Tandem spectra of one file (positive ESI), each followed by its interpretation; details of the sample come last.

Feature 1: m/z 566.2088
MINOR, 0-5%	205.098	425.129
MODERATE, 5-30%	85.029 [C4H5O2+]	119.035 [C4H7O4+]	69.034 [C4H5O+]	263.077 [C10H15O8+]	145.050 [C6H9O4+]	246.070	97.029 [C5H5O2+]	109.029 [C6H5O2+]	81.034 [C5H5O+]	188.071 [C11H10NO2+]	70.066
MAJOR, 30-100%	245.066 [C10H13O7+]	101.024 [C4H5O3+]	127.040 [C6H7O3+]	107.050 [C7H7O+]
Result: Likely formula C23H32O15 ([M+NH4]+, ion C23H36NO15+). Likely class: Saccharolipids. Confidence 0.99. RT = 5.0 min

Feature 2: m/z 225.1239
MINOR, 0-5%	137.060 [C8H9O2+ (loss of C3H8N2O)]	180.066 [C9H10NO3+ (loss of C2H7N)]	83.050 [C5H7O+ (loss of C6H10N2O2)]
MODERATE, 5-30%	225.124 [precursor]	163.112	208.117	125.060 [C7H9O2+ (loss of C4H8N2O)]	162.111	151.076 [C9H11O2+ (loss of C2H6N2O)]
MAJOR, 30-100%	207.113 [C11H15N2O2+ (loss of H2O)]	161.108 [C10H13N2+ (loss of CH2O2 + H2O)]
Result: Likely formula C11H16N2O3 ([M+H]+, ion C11H17N2O3+). Confidence 0.88. RT = 5.1 min

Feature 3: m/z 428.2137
MINOR, 0-5%	326.118	73.029 [C3H5O2+]	70.066	99.045 [C5H7O2+]
MODERATE, 5-30%	325.114 [C12H21O10+ (loss of C5H13NO)]	69.071 [C5H9+]	97.029 [C5H5O2+]	69.034 [C4H5O+]	91.040 [C3H7O3+]	231.124 [C11H19O5+ (loss of C6H15NO6)]	109.029 [C6H5O2+]	61.029 [C2H5O2+]	164.064
MAJOR, 30-100%	85.029 [C4H5O2+]	163.061 [C6H11O5+]	145.050 [C6H9O4+]	127.040 [C6H7O3+]
Result: Likely formula C17H30O11 ([M+NH4]+, ion C17H34NO11+). Likely class: Fatty Acyls. Confidence 0.98. RT = 5.1 min.
Ranked candidates for C17H30O11 [M+NH4]+: CC(C)=CCOC1OC(COC2OC(CO)C(O)C(O)C2O)C(O)C(O)C1O, p=35% | Lentztrehalose B, CC(C)=CCOC1C(CO)OC(OC2OC(CO)C(O)C(O)C2O)C(O)C1O, p=3% | none of these, p=62%

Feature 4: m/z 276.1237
MODERATE, 5-30%	276.124 [precursor]	108.053	134.061 [C8H8NO+ (loss of C7H10O3)]	171.085
MAJOR, 30-100%	107.050 [C7H7O+ (loss of C8H11NO3)]	170.082 [C8H12NO3+ (loss of C7H6O)]	152.071 [C8H10NO2+ (loss of C7H8O2)]
Result: Likely formula C15H17NO4 ([M+H]+, ion C15H18NO4+). Confidence 0.94. RT = 5.1 min

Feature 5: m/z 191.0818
MINOR, 0-5%	96.045 [C5H6NO+ (loss of C5H5NO)]	173.133	107.050 [C7H7O+ (loss of C3H4N2O)]	81.034 [C5H5O+ (loss of C5H6N2O)]	149.071 [C8H9N2O+ (loss of C2H2O)]	163.076	145.102	81.071 [C6H9+ (loss of C4H2N2O2)]	163.087 [C9H11N2O+ (loss of CO)]	117.071 [C9H9+ (loss of CH2N2O2)]	136.076 [C8H10NO+ (loss of C2HNO)]	122.061 [C7H8NO+ (loss of C3H3NO)]	119.050 [C8H7O+ (loss of C2H4N2O)]	175.124	121.102
MODERATE, 5-30%	146.060 [C9H8NO+ (loss of CH3NO)]	148.076 [C9H10NO+ (loss of HNCO)]	58.066	147.069 [C9H9NO+•]	164.070	150.055 [C8H8NO2+ (loss of C2H3N)]	108.045 [C6H6NO+ (loss of C4H5NO)]	118.066 [C8H8N+ (loss of C2H3NO2)]	120.081 [C8H10N+ (loss of C2HNO2)]	133.102	174.055 [C10H8NO2+ (loss of NH3)]	134.061 [C8H8NO+ (loss of C2H3NO)]	107.086 [C8H11+ (loss of C2N2O2)]	135.081 [C9H11O+ (loss of CN2O)]	80.050 [C5H6N+ (loss of C5H5NO2)]	131.086	91.055 [C7H7+ (loss of C3H4N2O2)]	131.050 [C9H7O+ (loss of CH4N2O)]
MAJOR, 30-100%	191.083 [precursor]	133.065 [C9H9O+ (loss of CH2N2O)]	105.071 [C8H9+ (loss of C2H2N2O2)]
Result: Ion formula C10H11N2O2+; adduct and structure open. Confidence 0.93. RT = 5.1 min

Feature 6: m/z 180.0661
MINOR, 0-5%	69.034 [C4H5O+ (loss of C5H5NO2)]	152.071 [C8H10NO2+ (loss of CO)]	109.029 [C6H5O2+ (loss of C3H5NO)]	135.092	107.050 [C7H7O+ (loss of C2H3NO2)]	122.037	111.045 [C6H7O2+ (loss of C3H3NO)]
MODERATE, 5-30%	138.092	121.065 [C8H9O+ (loss of CHNO2)]	180.066 [precursor]	85.029 [C4H5O2+ (loss of C5H5NO)]	93.071 [C7H9+ (loss of C2HNO3)]	135.081	91.055 [C7H7+ (loss of C2H3NO3)]	79.055 [C6H7+ (loss of C3H3NO3)]	163.087	127.040 [C6H7O3+ (loss of C3H3N)]
MAJOR, 30-100%	137.060 [C8H9O2+ (loss of HNCO)]	81.034 [C5H5O+ (loss of C4H5NO2)]
Result: Ion formula C9H10NO3+; adduct and structure open. Confidence 0.99. RT = 5.1 min

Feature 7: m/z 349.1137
MINOR, 0-5%	120.012	188.066
MODERATE, 5-30%	127.040 [C6H7O3+]	244.065	81.034 [C5H5O+]	97.029 [C5H5O2+]	120.996	69.034 [C4H5O+]	109.029 [C6H5O2+]	99.045 [C5H7O2+]	349.113 [precursor]	145.050 [C6H9O4+]	84.082	173.045 [C7H9O5+ (loss of C7H12O5)]
MAJOR, 30-100%	107.050 [C7H7O+]	138.022	187.061 [C8H11O5+ (loss of C6H10O5)]	85.029 [C4H5O2+]
Result: Ion formula C14H21O10+; adduct and structure open. Confidence 0.99. RT = 5.1 min

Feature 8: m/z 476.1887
MINOR, 0-5%	109.029
MODERATE, 5-30%	144.066 [C6H10NO3+]	291.120	126.056 [C6H8NO2+]	168.066 [C8H10NO3+]	186.077 [C8H12NO4+]	301.140 [C13H21N2O6+ (loss of C6H9NO5)]	84.045	96.045	102.056 [C4H8NO2+]	116.071 [C5H10NO2+]	98.061 [C5H8NO+]	476.190 [precursor]	130.050 [C5H8NO3+]	330.138	139.059
MAJOR, 30-100%	138.055 [C7H8NO2+]	329.135 [C14H21N2O7+ (loss of C5H9NO4)]	148.061 [C5H10NO4+]
Result: C19H29N3O11, [M+H]+: (anNAM)-Ae or an isomer (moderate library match). CC(=O)NC1C2OCC(O2)C(O)C1OC(C)C(=O)NC(C)C(=O)NC(CCC(=O)O)C(=O)O. Belongs to Carboxylic acids and derivatives. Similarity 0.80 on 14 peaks. RT = 5.1 min

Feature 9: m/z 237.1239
MINOR, 0-5%	108.082 [C7H10N+ (loss of C5H7NO3)]	171.067
MODERATE, 5-30%	86.097 [C5H12N+ (loss of C7H5NO3)]	132.103 [C6H14NO2+ (loss of C6H3NO)]	220.097 [C12H14NO3+ (loss of NH3)]	237.124 [precursor]	192.066 [C10H10NO3+ (loss of C2H7N)]	121.085	167.090	191.119 [C11H15N2O+ (loss of CH2O2)]	192.102 [C11H14NO2+ (loss of CH3NO)]	153.041	178.087 [C10H12NO2+ (loss of C2H5NO)]
MAJOR, 30-100%	120.081 [C8H10N+ (loss of C4H7NO3)]	166.087 [C9H12NO2+ (loss of C3H5NO)]	107.050 [C7H7O+ (loss of C5H10N2O2)]
Result: Likely formula C12H16N2O3 ([M+H]+, ion C12H17N2O3+). Likely class: Carboxylic acids and derivatives. Confidence 0.92. RT = 5.1 min.
Ranked candidates for C12H16N2O3 [M+H]+: Ala-phe, CC(N)C(=O)NC(Cc1ccccc1)C(=O)O, p=28% | none of these, p=72%

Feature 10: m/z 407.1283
MINOR, 0-5%	160.076 [C10H10NO+]	98.061 [C5H8NO+]	196.048
MODERATE, 5-30%	92.017 [C2H6NOS+]	177.034	70.066 [C4H8N+]	112.040 [C5H6NO2+]	260.104	145.061 [C5H9N2O3+]	407.127 [precursor]	84.045 [C4H6NO+]	74.007 [C2H4NS+]	302.089	141.067 [C6H9N2O2+]	142.066 [C10H8N+]	86.097 [C5H12N+]
MAJOR, 30-100%	195.044	107.050 [C7H7O+]	130.050 [C5H8NO3+]	301.086 [C12H17N2O5S+ (loss of C7H6O)]	178.018 [C5H8NO4S+]
Result: Likely formula C19H22N2O6S ([M+H]+, ion C19H23N2O6S+). Likely class: Carboxylic acids and derivatives. Confidence 0.94. RT = 5.1 min

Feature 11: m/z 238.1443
MODERATE, 5-30%	108.053	89.061
MAJOR, 30-100%	107.050 [C7H7O+ (loss of C6H13NO2)]	86.097 [C5H12N+ (loss of C8H8O3)]	132.103 [C6H14NO2+ (loss of C7H6O)]
Result: Likely formula C13H19NO3 ([M+H]+, ion C13H20NO3+). Likely class: Carboxylic acids and derivatives. Confidence 0.99. RT = 5.2 min

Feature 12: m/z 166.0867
MODERATE, 5-30%	93.071 [C7H9+ (loss of C2H3NO2)]	121.076	121.065 [C8H9O+ (loss of CH3NO)]	121.102	149.096	120.981	149.024	102.971	109.065 [C7H9O+ (loss of C2H3NO)]	125.071	136.076 [C8H10NO+ (loss of CH2O)]	126.055 [C6H8NO2+ (loss of C3H4)]	125.097	81.071 [C6H9+ (loss of C3H3NO2)]	125.060 [C7H9O2+ (loss of C2H3N)]	123.045 [C7H7O2+ (loss of C2H5N)]	80.050 [C5H6N+ (loss of C4H6O2)]	107.061	108.045 [C6H6NO+ (loss of C3H6O)]	91.055 [C7H7+ (loss of C2H5NO2)]	111.045 [C6H7O2+ (loss of C3H5N)]	148.076 [C9H10NO+ (loss of H2O)]	84.082 [C5H10N+ (loss of C4H2O2)]	83.050 [C5H7O+ (loss of C4H5NO)]	97.066 [C6H9O+ (loss of C3H3NO)]	81.034 [C5H5O+ (loss of C4H7NO)]	139.087	122.061 [C7H8NO+ (loss of C2H4O)]	119.061
MAJOR, 30-100%	166.087 [precursor]	120.081 [C8H10N+ (loss of CH2O2)]	107.086 [C8H11+ (loss of CHNO2)]	84.960	149.071	107.050 [C7H7O+ (loss of C2H5NO)]	79.055 [C6H7+ (loss of C3H5NO2)]
Result: Ion formula C9H12NO2+; adduct and structure open. Confidence 0.99. RT = 5.2 min

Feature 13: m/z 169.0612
MINOR, 0-5%	81.034 [C5H5O+ (loss of C2H4N2O2)]
MODERATE, 5-30%	152.071	153.038	124.076	111.045 [C6H7O2+ (loss of CH2N2O)]	127.040 [C6H7O3+ (loss of CH2N2)]	109.029 [C6H5O2+ (loss of CH4N2O)]	151.087
MAJOR, 30-100%	152.035 [C7H6NO3+ (loss of NH3)]	128.071
Result: Ion formula C7H9N2O3+; adduct and structure open. Confidence 0.97. RT = 5.2 min

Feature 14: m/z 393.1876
MODERATE, 5-30%	168.066 [C8H10NO3+]	126.056 [C6H8NO2+]	144.066 [C6H10NO3+]	375.177 [C16H27N2O8+ (loss of H2O)]	186.077 [C8H12NO4+]	144.102 [C7H14NO2+]	190.108 [C8H16NO4+]	96.045 [C5H6NO+]	72.082 [C4H10N+]	98.061 [C5H8NO+]	139.059	84.045 [C4H6NO+]
MAJOR, 30-100%	138.055 [C7H8NO2+]
Result: Likely formula C16H28N2O9 ([M+H]+, ion C16H29N2O9+). Confidence 1.00. RT = 5.2 min.
Ranked candidates for C16H28N2O9 [M+H]+: CC(=O)NC1C(O)OC(CO)C(O)C1OC(C)C(=O)NC(C(=O)O)C(C)C (in silico), p=10% | CC(=O)NC(C=O)C(OC(C)C(=O)NC(C(=O)O)C(C)C)C(O)C(O)CO (in silico), p=3% | none of these, p=87%

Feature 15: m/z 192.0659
MINOR, 0-5%	107.050 [C7H7O+ (loss of C3H3NO2)]	108.045 [C6H6NO+ (loss of C4H4O2)]
MODERATE, 5-30%	140.035 [C6H6NO3+ (loss of C4H4)]	164.071 [C9H10NO2+ (loss of CO)]	112.040 [C5H6NO2+ (loss of C5H4O)]	151.059	165.055 [C9H9O3+ (loss of HCN)]	98.061	58.066	86.061	123.045 [C7H7O2+ (loss of C3H3NO)]	91.055 [C7H7+ (loss of C3H3NO3)]	115.055 [C9H7+ (loss of CH3NO3)]	176.108	175.088
MAJOR, 30-100%	150.055 [C8H8NO2+ (loss of C2H2O)]	133.065 [C9H9O+ (loss of CHNO2)]	105.071 [C8H9+ (loss of C2HNO3)]	161.060	192.066 [precursor]
Result: Ion formula C10H10NO3+; adduct and structure open. Confidence 0.96. RT = 5.2 min

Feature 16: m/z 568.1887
MINOR, 0-5%	389.107	231.070	129.019 [C5H5O4+]	55.019 [C3H3O+]	353.086
MODERATE, 5-30%	87.009 [C3H3O3+]	231.048	81.034 [C5H5O+]	69.034 [C4H5O+]	207.066 [C11H11O4+]	159.029 [C6H7O5+]	99.045 [C5H7O2+]	123.045 [C7H7O2+]	249.076 [C13H13O5+]	147.044 [C9H7O2+]	70.066	335.076	141.055 [C7H9O3+]	73.029 [C3H5O2+]	103.039 [C4H7O3+]	183.066 [C9H11O4+]	137.060 [C8H9O2+]	249.057
MAJOR, 30-100%	85.029 [C4H5O2+]	127.040 [C6H7O3+]	165.055 [C9H9O3+]	97.029 [C5H5O2+]	105.019 [C3H5O4+]	189.040 [C7H9O6+]	145.050 [C6H9O4+]	109.029 [C6H5O2+]
Result: Likely formula C22H30O16 ([M+NH4]+, ion C22H34NO16+). Likely class: Organooxygen compounds. Confidence 0.99. RT = 5.2 min

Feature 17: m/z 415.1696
MINOR, 0-5%	113.022 [C3H6NaO3+]	86.097 [C5H12N+]	317.105	72.082 [C4H10N+]	83.011 [C2H4NaO2+]	212.090 [C8H15NNaO4+]	244.080 [C8H15NNaO6+ (loss of C8H13NO3)]	84.082 [C5H10N+]	299.094	85.029 [C4H5O2+]
MODERATE, 5-30%	316.101 [C11H19NNaO8+ (loss of C5H9NO)]	226.069 [C8H13NNaO5+ (loss of C8H15NO4)]	298.091 [C11H17NNaO7+ (loss of C5H11NO2)]	208.059 [C8H11NNaO4+]	70.066 [C4H8N+]
MAJOR, 30-100%	415.170 [precursor]
Result: Likely formula C16H28N2O9 ([M+Na]+, ion C16H28N2NaO9+). Confidence 0.97. RT = 5.3 min.
Ranked candidates for C16H28N2O9 [M+Na]+: CC(=O)NC1C(O)OC(CO)C(O)C1OC(C)C(=O)NC(C(=O)O)C(C)C (in silico), p=11% | CC(=O)NC(C=O)C(OC(C)C(=O)NC(C(=O)O)C(C)C)C(O)C(O)CO (in silico), p=7% | none of these, p=82%

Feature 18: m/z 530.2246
MINOR, 0-5%	243.102 [C15H15O3+]	304.128	70.066	211.076 [C14H11O2+]
MODERATE, 5-30%	303.124 [C17H19O5+]	333.134 [C18H21O6+ (loss of C6H15NO6)]	315.124	168.074	271.098 [C16H15O4+]	138.064	85.029 [C4H5O2+]
MAJOR, 30-100%	167.071 [C9H11O3+]	137.060 [C8H9O2+]
Result: Likely formula C24H32O12 ([M+NH4]+, ion C24H36NO12+). Confidence 0.96. RT = 5.3 min

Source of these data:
Source: Cyrtopodium glutiniferum
Instrument: Q Exactive Plus
Preparation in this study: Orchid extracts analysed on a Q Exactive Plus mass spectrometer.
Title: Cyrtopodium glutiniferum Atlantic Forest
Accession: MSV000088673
